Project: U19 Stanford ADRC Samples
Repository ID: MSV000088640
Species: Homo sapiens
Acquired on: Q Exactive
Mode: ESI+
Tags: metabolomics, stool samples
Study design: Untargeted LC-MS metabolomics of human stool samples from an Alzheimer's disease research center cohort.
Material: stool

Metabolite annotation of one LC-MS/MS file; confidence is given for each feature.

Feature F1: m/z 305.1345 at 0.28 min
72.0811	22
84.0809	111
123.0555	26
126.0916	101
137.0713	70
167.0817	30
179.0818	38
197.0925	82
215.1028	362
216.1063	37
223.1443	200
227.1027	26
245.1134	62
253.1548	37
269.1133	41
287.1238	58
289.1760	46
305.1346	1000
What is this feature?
C12H21N2O7+; most likely C12H20N2O7 as [M+H]+. No structure assigned.
Candidates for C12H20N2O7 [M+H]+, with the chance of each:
  0.09 OCC(O)C(O)Cc1cncc(C(O)C(O)C(O)CO)n1
  0.06 Deoxyfructosazine, OCC(O)C(O)Cc1cnc(C(O)C(O)C(O)CO)cn1
  0.85 not listed
Fragment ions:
  m/z 72.0811 C4H10N+
  m/z 84.0809 C5H10N+
  m/z 123.0555 C6H7N2O+
  m/z 126.0916 C7H12NO+
  m/z 137.0713 C7H9N2O+
  m/z 167.0817 C8H11N2O2+
  m/z 179.0818 C9H11N2O2+
  m/z 197.0925 C9H13N2O3+
  m/z 215.1028 C9H15N2O4+
  m/z 227.1027 C10H15N2O4+
  m/z 245.1134 C10H17N2O5+
  m/z 269.1133 C12H17N2O5+
  m/z 287.1238 C12H19N2O6+
  m/z 305.1346 precursor

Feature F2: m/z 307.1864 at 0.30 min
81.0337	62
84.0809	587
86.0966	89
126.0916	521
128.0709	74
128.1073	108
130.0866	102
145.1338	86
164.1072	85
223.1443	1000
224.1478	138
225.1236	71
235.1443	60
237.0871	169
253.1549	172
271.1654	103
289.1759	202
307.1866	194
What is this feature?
C13H27N2O6+; most likely C13H26N2O6 as [M+H]+. No structure assigned. Class: Organooxygen compounds.
Candidates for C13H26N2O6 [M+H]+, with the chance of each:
  0.18 CC(=O)NCCCCCNCC(=O)C(O)C(O)C(O)CO (in silico)
  0.03 CC(=O)NCCCCCNCC1(O)OC(CO)C(O)C1O (in silico)
  0.79 not listed
Fragment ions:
  m/z 81.0337 C5H5O+
  m/z 84.0809 C5H10N+
  m/z 86.0966 C5H12N+
  m/z 126.0916 C7H12NO+
  m/z 128.0709 C6H10NO2+
  m/z 128.1073 C7H14NO+
  m/z 130.0866 C6H12NO2+
  m/z 145.1338 C7H17N2O+
  m/z 164.1072 C10H14NO+
  m/z 223.1443 C12H19N2O2+
  m/z 225.1236 C11H17N2O3+
  m/z 235.1443 C13H19N2O2+
  m/z 253.1549 C13H21N2O3+
  m/z 271.1654 C13H23N2O4+
  m/z 289.1759 C13H25N2O5+
  m/z 307.1866 precursor

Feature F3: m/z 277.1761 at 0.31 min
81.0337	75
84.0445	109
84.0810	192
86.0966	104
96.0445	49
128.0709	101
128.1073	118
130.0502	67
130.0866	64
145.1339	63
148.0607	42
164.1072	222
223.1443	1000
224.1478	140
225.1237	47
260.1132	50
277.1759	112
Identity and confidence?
C12H25N2O5+; most likely C12H24N2O5 as [M+H]+. No structure assigned. Class: Organooxygen compounds.
Candidates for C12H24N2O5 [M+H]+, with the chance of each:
  0.15 CC(=O)NCCCCCNCC(=O)C(O)C(O)CO (in silico)
  0.05 CC(=O)NCCCCCNCC1(O)OCC(O)C1O (in silico)
  0.80 not listed
Fragment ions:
  m/z 81.0337 C5H5O+
  m/z 84.0445 C4H6NO+
  m/z 84.0810 C5H10N+
  m/z 86.0966 C5H12N+
  m/z 96.0445 C5H6NO+
  m/z 128.0709 C6H10NO2+
  m/z 128.1073 C7H14NO+
  m/z 130.0502 C5H8NO3+
  m/z 130.0866 C6H12NO2+
  m/z 145.1339 C7H17N2O+
  m/z 148.0607 C5H10NO4+
  m/z 164.1072 C10H14NO+
  m/z 223.1443 C12H19N2O2+
  m/z 225.1237 C11H17N2O3+
  m/z 277.1759 precursor
